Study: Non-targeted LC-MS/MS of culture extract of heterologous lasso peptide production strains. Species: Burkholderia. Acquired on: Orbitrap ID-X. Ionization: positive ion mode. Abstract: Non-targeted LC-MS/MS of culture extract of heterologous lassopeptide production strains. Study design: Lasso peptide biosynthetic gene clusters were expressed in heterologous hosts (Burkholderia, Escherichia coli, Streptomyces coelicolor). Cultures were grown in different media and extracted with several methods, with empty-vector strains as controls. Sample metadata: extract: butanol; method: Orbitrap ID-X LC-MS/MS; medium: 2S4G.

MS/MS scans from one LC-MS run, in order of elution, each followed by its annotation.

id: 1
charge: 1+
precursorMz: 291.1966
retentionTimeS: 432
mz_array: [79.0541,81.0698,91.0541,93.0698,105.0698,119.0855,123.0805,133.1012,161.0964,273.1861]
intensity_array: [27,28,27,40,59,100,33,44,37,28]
label: ["C6H7+","C6H9+","C7H7+","C7H9+","C8H9+","C9H11+","C8H11O+","C10H13+","C11H13O+","C18H25O2+ loss of H2O"]
Result: Composition C18H27O3+; not identified further.

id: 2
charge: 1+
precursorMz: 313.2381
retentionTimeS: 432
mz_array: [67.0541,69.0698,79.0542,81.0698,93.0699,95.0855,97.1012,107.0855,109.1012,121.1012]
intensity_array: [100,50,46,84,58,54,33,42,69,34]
label: ["C5H7+","C5H9+","C6H7+","C6H9+","C7H9+","C7H11+","C7H13+","C8H11+","C8H13+","C9H13+"]
Result: Composition C18H33O4+; not identified further.

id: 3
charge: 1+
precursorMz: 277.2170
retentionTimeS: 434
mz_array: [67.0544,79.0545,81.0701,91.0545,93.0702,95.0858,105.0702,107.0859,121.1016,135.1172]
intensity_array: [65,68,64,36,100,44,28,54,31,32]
label: ["C5H7+","C6H7+","C6H9+","C7H7+","C7H9+","C7H11+","C8H9+","C8H11+","C9H13+","C10H15+"]
Result: Composition C18H29O2+; not identified further.

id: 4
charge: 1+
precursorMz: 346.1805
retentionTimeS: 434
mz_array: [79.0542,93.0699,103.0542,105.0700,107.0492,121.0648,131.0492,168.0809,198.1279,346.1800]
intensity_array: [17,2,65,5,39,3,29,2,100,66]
label: ["C6H7+",null,"C8H7+","C8H9+","C7H7O+",null,"C9H7O+",null,"C14H16N+","precursor"]
Result: Composition C23H24NO2+; not identified further.

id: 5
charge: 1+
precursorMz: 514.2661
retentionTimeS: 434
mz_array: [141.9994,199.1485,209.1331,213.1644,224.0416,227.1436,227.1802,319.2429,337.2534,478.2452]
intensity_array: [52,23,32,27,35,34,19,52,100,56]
label: ["C2H8NO2S2+","C15H19+","C16H17+","C16H21+","C7H14NO3S2+","C16H19O+","C17H23+","C24H31+","C24H33O+","C26H40NO3S2+ loss of 2 H2O"]
Result: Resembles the [M+H-H2O]+ spectrum of Taurocholic acid (CC(CCC(=O)NCCS(=O)(=O)O)C1CCC2C3C(O)CC4CC(O)CCC4(C)C3CC(O)C12C, m/z 498.2884); the precursor differs by +S -O. That gives C26H44NO5S2+. Treat the relationship as a lead only.

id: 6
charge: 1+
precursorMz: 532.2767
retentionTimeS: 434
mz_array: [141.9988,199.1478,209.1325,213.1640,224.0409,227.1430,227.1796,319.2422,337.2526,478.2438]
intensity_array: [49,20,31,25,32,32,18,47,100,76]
label: ["C2H8NO2S2+","C15H19+","C16H17+","C16H21+","C7H14NO3S2+","C16H19O+","C17H23+","C24H31+","C24H33O+","C26H40NO3S2+ loss of 3 H2O"]
Result: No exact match. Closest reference: Taurocholic acid, CC(CCC(=O)NCCS(=O)(=O)O)C1CCC2C3C(O)CC4CC(O)CCC4(C)C3CC(O)C12C ([M+H]+ 516.2990), shifted by +15.9772 (+S -O). So [M+H]+ of C26H45NO6S2. The scaffold is a hypothesis.

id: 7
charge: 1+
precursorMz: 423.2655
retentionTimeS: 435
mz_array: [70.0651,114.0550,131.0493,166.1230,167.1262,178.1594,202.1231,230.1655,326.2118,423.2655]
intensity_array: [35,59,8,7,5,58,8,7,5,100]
label: ["C4H8N+","C5H8NO2+","C9H7O+","C10H16NO+",null,"C12H20N+","C13H16NO+",null,"C21H28NO2+ loss of C5H7NO","precursor"]
Result: Composition C26H35N2O3+; not identified further.

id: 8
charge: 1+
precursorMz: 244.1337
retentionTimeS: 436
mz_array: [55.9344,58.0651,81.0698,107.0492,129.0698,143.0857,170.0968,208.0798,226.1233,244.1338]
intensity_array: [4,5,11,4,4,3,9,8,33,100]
label: [null,"C3H8N+","C6H9+","C7H7O+","C10H9+","C11H11+","C12H12N+ loss of C3H6O2",null,"C15H16NO+ loss of H2O","precursor"]
Result: Composition C15H18NO2+; not identified further.

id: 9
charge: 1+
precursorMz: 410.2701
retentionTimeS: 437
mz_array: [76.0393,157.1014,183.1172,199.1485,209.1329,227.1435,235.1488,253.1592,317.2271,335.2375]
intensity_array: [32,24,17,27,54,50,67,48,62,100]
label: ["C2H6NO2+","C12H13+","C14H15+","C15H19+","C16H17+","C16H19O+","C18H19+","C18H21O+","C24H29+ loss of C2H7NO3","C24H31O+ loss of C2H5NO2"]
Result: Tentative composition C26H36NO3+.

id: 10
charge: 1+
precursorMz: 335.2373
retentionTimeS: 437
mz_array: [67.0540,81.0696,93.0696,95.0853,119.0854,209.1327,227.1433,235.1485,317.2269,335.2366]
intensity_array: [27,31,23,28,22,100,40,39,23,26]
label: ["C5H7+","C6H9+","C7H9+","C7H11+","C9H11+","C16H17+","C16H19O+","C18H19+","C24H29+ loss of H2O","precursor"]
Result: Tentative composition C24H31O+.

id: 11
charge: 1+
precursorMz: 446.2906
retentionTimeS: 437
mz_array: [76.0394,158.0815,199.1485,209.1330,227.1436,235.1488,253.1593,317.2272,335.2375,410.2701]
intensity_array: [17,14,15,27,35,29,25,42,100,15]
label: ["C2H6NO2+","C7H12NO3+","C15H19+","C16H17+","C16H19O+","C18H19+","C18H21O+","C24H29+","C24H31O+","C26H36NO3+ loss of 2 H2O"]
Result: Composition C26H40NO5+; not identified further.

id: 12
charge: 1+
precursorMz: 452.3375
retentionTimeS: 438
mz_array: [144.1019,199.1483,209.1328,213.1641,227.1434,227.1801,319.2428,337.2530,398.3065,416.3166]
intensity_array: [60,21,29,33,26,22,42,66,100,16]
label: ["C7H14NO2+","C15H19+","C16H17+","C16H21+","C16H19O+","C17H23+","C24H31+","C24H33O+","C26H40NO2+ loss of 3 H2O","C26H42NO3+ loss of 2 H2O"]
Result: C26H46NO5+; most likely C26H45NO5 as [M+H]+. No structure assigned. Class: Steroids and steroid derivatives.

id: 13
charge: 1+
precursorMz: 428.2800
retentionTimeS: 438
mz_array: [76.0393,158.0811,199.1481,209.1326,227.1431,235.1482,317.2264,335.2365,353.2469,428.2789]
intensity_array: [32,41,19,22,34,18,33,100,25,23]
label: ["C2H6NO2+","C7H12NO3+","C15H19+","C16H17+","C16H19O+","C18H19+","C24H29+","C24H31O+ loss of C2H7NO3","C24H33O2+ loss of C2H5NO2","precursor"]
Result: Composition C26H38NO4+; not identified further.

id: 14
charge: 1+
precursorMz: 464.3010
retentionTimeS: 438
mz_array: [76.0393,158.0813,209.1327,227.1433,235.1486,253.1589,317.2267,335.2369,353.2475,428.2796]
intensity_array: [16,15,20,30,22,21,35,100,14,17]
label: ["C2H6NO2+","C7H12NO3+","C16H17+","C16H19O+","C18H19+","C18H21O+","C24H29+","C24H31O+","C24H33O2+","C26H38NO4+ loss of 2 H2O"]
Result: Composition C26H42NO6+; not identified further. Class: Steroids and steroid derivatives.

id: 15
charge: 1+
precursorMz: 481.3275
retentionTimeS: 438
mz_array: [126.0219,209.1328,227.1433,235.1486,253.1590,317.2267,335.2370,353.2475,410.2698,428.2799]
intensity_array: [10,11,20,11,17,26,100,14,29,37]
label: [null,"C16H17+","C16H19O+","C18H19+","C18H21O+","C24H29+","C24H31O+","C24H33O2+","C26H36NO3+ loss of H9NO3","C26H38NO4+ loss of 2 H2O + NH3"]
Result: C26H45N2O6+; most likely C26H41NO6 as [M+NH4]+. No structure assigned.
Candidates for C26H41NO6 [M+NH4]+, with the chance of each: 28% 7-oxo-glycodeoxycholate, CC(CCC(=O)NCC(=O)O)C1CCC2C3C(=O)CC4CC(O)CCC4(C)C3CC(O)C12C; 72% something else

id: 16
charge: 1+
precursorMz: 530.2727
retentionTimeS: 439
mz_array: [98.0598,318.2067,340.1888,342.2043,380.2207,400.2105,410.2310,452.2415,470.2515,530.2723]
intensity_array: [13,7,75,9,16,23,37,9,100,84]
label: ["C5H8NO+","C19H28NO3+","C19H27NNaO3+","C19H29NNaO3+",null,null,"C23H33NNaO4+",null,"C25H37NNaO6+ loss of C2H4O2","precursor"]
Result: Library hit: C(=O)(C=CC(C)OC(C)=O)NC1CC(C)C(CC=C(C)C=CC2OC(C)(O)CC3(CO3)C2O)OC1C; C27H41NO8; [M+Na]+. Stereochemistry is not determined.

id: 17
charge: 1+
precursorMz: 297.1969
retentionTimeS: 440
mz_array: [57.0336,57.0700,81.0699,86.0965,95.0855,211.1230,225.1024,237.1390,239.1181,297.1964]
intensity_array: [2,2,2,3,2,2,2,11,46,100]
label: [null,null,"C6H9+","C5H12N+",null,"C14H15N2+ loss of C5H10O","C14H13N2O+ loss of C5H12","C16H17N2+ loss of C3H8O","C15H15N2O+ loss of C4H10","precursor"]
Result: Composition C19H25N2O+; not identified further.

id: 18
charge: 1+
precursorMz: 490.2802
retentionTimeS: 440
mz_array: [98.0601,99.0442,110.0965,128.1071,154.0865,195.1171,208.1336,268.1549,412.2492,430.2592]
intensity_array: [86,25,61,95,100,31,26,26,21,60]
label: ["C5H8NO+","C5H7O2+","C7H12N+","C7H14NO+","C8H12NO2+","C15H15+","C12H18NO2+","C14H22NO4+","C25H34NO4+ loss of C2H6O3","C25H36NO5+ loss of C2H4O2"]
Result: Composition C27H40NO7+; not identified further.

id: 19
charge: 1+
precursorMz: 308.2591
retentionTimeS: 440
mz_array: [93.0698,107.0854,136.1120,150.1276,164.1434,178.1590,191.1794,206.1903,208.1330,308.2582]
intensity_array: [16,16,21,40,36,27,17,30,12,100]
label: ["C7H9+","C8H11+","C9H14N+","C10H16N+","C11H18N+","C12H20N+","C14H23+","C14H24N+","C12H18NO2+","precursor"]
Result: Composition C19H34NO2+; not identified further.

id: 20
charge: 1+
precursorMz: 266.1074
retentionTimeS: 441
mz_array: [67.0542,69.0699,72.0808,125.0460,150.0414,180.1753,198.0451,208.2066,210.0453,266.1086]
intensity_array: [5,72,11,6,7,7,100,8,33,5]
label: ["C5H7+","C5H9+","C4H10N+","C4H5N4O+","C5H4N5O+",null,"C6H8N5OS+ loss of C5H8",null,"C7H8N5OS+ loss of C4H8","precursor"]
Result: C11H16N5OS+; most likely C11H15N5OS as [M+H]+. No structure assigned. Class: Imidazopyrimidines.
Candidates for C11H15N5OS [M+H]+, with the chance of each: 14% CSc1nc(NCC=C(C)C)c2[nH]c(=O)[nH]c2n1 (in silico); 86% something else

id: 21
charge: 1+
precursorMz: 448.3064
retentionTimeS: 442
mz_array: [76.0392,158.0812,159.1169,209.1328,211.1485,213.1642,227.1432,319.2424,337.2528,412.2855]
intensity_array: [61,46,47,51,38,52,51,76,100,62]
label: ["C2H6NO2+","C7H12NO3+","C12H15+","C16H17+","C16H19+","C16H21+","C16H19O+","C24H31+","C24H33O+","C26H38NO3+ loss of 2 H2O"]
Result: Composition C26H42NO5+; not identified further.

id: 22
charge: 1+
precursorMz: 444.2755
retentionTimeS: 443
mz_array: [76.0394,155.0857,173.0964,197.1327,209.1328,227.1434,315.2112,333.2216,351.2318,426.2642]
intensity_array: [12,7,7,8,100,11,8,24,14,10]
label: ["C2H6NO2+","C12H11+","C12H13O+","C15H17+","C16H17+","C16H19O+","C24H27+","C24H29O+","C24H31O2+ loss of C2H7NO3","C26H36NO4+ loss of H2O"]
Result: Composition C26H38NO5+; not identified further. Class: Steroids and steroid derivatives.

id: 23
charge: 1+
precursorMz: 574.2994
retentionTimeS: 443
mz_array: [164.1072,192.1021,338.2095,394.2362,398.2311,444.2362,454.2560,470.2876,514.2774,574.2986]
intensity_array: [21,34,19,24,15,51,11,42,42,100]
label: ["C10H14NO+","C11H14NO2+","C20H29NNaO2+","C23H33NNaO3+","C22H33NNaO4+","C23H35NNaO6+","C25H37NNaO5+","C26H41NNaO5+","C27H41NNaO7+ loss of C2H4O2","precursor"]
Result: C29H45NNaO9+; most likely C29H45NO9 as [M+Na]+. No structure assigned.

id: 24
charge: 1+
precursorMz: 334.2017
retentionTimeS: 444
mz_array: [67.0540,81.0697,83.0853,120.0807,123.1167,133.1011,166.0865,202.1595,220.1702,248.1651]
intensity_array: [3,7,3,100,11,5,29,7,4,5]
label: ["C5H7+","C6H9+","C6H11+","C8H10N+","C9H15+","C10H13+","C9H12NO2+",null,null,null]
Result: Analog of FA 10:2 amide of phenylalanine; mass difference +18.0106, +H2O. That gives C19H28NO4+. Suggests water added: a hydrated form, or a less dehydrated ion of the same compound. The formula is firmer than the structure.

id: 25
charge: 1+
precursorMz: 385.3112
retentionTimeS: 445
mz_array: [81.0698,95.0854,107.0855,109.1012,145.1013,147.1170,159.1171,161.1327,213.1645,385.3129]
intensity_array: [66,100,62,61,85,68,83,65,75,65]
label: ["C6H9+","C7H11+","C8H11+","C8H13+","C11H13+","C11H15+","C12H15+","C12H17+","C16H21+","precursor"]
Result: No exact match. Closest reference: 24-oxocholesterol (LMST01010133), CC(C)C(=O)CCC(C)C1CCC2C3CC=C4CC(O)CCC4(C)C3CCC12C ([M+H-H2O]+ 383.3308), shifted by +1.9793 (+O -CH2). That gives C26H41O2+. Treat the relationship as a lead only.

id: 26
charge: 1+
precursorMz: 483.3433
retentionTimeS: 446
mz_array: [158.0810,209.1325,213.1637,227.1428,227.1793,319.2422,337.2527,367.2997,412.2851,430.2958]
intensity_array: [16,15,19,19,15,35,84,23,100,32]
label: ["C7H12NO3+","C16H17+","C16H21+","C16H19O+","C17H23+","C24H31+","C24H33O+",null,"C26H38NO3+ loss of H9NO3","C26H40NO4+ loss of 2 H2O + NH3"]
Result: Level 3: C26H43NO6 | [M+NH4]+ | glycocholic acid or isomer | CC(CCC(=O)NCC(=O)O)C1CCC2C3C(O)CC4CC(O)CCC4(C)C3CC(O)C12C

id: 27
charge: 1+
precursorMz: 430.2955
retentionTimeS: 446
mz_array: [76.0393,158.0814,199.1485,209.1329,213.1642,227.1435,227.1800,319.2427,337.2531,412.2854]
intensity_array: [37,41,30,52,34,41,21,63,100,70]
label: ["C2H6NO2+","C7H12NO3+","C15H19+","C16H17+","C16H21+","C16H19O+","C17H23+","C24H31+","C24H33O+ loss of C2H7NO3","C26H38NO3+ loss of H2O"]
Result: Composition C26H40NO4+; not identified further. Class: Steroids and steroid derivatives.

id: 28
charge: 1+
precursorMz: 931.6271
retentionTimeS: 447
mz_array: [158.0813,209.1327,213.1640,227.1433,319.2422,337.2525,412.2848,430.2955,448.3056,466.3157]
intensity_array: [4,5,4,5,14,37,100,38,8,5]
label: ["C7H12NO3+","C16H17+",null,"C16H19O+","C24H31+","C24H33O+","C26H38NO3+","C26H40NO4+","C26H42NO5+","C26H44NO6+"]
Result: Composition C52H87N2O12+; not identified further.

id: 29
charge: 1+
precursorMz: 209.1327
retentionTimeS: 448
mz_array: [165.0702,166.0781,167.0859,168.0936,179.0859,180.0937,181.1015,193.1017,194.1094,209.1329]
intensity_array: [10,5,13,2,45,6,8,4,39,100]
label: ["C13H9+ loss of C3H8","C13H10+•","C13H11+ loss of C3H6",null,"C14H11+ loss of C2H6","C14H12+•","C14H13+ loss of C2H4","C15H13+ loss of CH4","C15H14+•","precursor"]
Result: Composition C16H17+; not identified further. May be an in-source fragment.

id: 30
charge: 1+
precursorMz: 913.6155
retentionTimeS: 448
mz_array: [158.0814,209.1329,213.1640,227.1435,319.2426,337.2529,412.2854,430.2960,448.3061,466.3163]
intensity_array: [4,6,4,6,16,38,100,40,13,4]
label: ["C7H12NO3+","C16H17+","C16H21+","C16H19O+","C24H31+","C24H33O+","C26H38NO3+","C26H40NO4+","C26H42NO5+","C26H44NO6+"]
Result: Composition C52H85N2O11+; not identified further.

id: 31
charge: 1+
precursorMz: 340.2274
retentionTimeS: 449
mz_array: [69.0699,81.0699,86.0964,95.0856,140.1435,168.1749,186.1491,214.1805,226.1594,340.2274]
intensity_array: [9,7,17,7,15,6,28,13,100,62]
label: ["C5H9+","C6H9+","C5H12N+","C7H11+","C9H18N+","C11H22N+","C10H20NO2+","C12H24NO2+","C16H20N+","precursor"]
Result: Composition C22H30NO2+; not identified further.

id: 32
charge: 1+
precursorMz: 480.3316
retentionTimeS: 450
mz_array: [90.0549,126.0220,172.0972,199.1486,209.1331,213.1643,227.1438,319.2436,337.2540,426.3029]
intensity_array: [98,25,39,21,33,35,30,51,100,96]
label: ["C3H8NO2+",null,"C8H14NO3+ (piece *C(C)CCC(=O)NC(C)C(=O)O)","C15H19+","C16H17+","C16H21+","C16H19O+",null,"C24H33O+",null]
Result: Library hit: Ala-CA; C27H45NO6; [M+H]+; CC(NC(=O)CCC(C)C1CCC2C3C(O)CC4CC(O)CCC4(C)C3CC(O)C12C)C(=O)O.

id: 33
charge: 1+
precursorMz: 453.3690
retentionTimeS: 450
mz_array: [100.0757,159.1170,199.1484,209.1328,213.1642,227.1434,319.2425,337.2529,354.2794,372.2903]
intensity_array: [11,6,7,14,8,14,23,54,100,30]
label: ["C5H10NO+","C12H15+","C15H19+",null,"C16H21+","C16H19O+",null,null,"C24H36NO+ loss of C2H13NO3","C24H38NO2+ loss of C2H11NO2"]
Result: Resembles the [M+NH4]+ spectrum of a known compound (CCC(C)CNC(=O)CCC(C)C1CCC2C3C(O)CC4CC(O)CCC4(C)C3CC(O)C12C, m/z 495.4156); the precursor differs by -C3H6. That gives C26H45NO4 ([M+NH4]+). Treat the relationship as a lead only.

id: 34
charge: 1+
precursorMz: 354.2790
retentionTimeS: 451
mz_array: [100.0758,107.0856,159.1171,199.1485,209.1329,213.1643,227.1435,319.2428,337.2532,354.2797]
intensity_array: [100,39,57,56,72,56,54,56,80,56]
label: ["C5H10NO+","C8H11+","C12H15+","C15H19+","C16H17+","C16H21+","C16H19O+","C24H31+ loss of H2O + NH3","C24H33O+ loss of NH3","precursor"]
Result: Composition C24H36NO+; not identified further.

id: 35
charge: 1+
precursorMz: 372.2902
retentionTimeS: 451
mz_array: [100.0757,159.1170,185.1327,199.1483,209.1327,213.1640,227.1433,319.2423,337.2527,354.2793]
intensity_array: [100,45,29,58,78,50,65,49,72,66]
label: ["C5H10NO+","C12H15+","C14H17+","C15H19+",null,"C16H21+","C16H19O+","C24H31+ loss of 2 H2O + NH3","C24H33O+ loss of H2O + NH3","C24H36NO+ loss of H2O"]
Result: Composition C24H38NO2+; not identified further.

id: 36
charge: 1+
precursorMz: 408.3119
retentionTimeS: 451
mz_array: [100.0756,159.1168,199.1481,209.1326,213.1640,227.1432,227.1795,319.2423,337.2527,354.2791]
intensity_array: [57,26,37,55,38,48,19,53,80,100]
label: ["C5H10NO+","C12H15+","C15H19+","C16H17+","C16H21+",null,null,"C24H31+ loss of H11NO4","C24H33O+ loss of H9NO3","C24H36NO+ loss of 3 H2O"]
Result: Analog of glycocholic acid (CC(CCC(=O)NCC(=O)O)C1CCC2C3C(O)CC4CC(O)CCC4(C)C3CC(O)C12C); mass difference -58.0055, -C2H2O2. So [M+H]+ of C24H41NO4. Treat the relationship as a lead only.

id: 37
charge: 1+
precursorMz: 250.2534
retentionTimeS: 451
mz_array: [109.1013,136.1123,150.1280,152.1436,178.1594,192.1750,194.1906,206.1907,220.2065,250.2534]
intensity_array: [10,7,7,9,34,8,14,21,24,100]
label: ["C8H13+","C9H14N+","C10H16N+","C10H18N+ loss of C7H14","C12H20N+ loss of C5H12","C13H22N+ loss of C4H10","C13H24N+ loss of C4H8","C14H24N+ loss of C3H8","C15H26N+ loss of C2H6","precursor"]
Result: Composition C17H32N+; not identified further.

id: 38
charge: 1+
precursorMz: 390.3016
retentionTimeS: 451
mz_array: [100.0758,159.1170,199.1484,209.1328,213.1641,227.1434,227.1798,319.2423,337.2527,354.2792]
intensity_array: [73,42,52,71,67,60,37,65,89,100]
label: ["C5H10NO+","C12H15+","C15H19+","C16H17+","C16H21+",null,"C17H23+","C24H31+ loss of H9NO3","C24H33O+ loss of 2 H2O + NH3","C24H36NO+ loss of 2 H2O"]
Result: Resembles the [M+H-H2O]+ spectrum of glycocholic acid (CC(CCC(=O)NCC(=O)O)C1CCC2C3C(O)CC4CC(O)CCC4(C)C3CC(O)C12C, m/z 448.3057); the precursor differs by -C2H2O2. That gives C24H40NO3+.
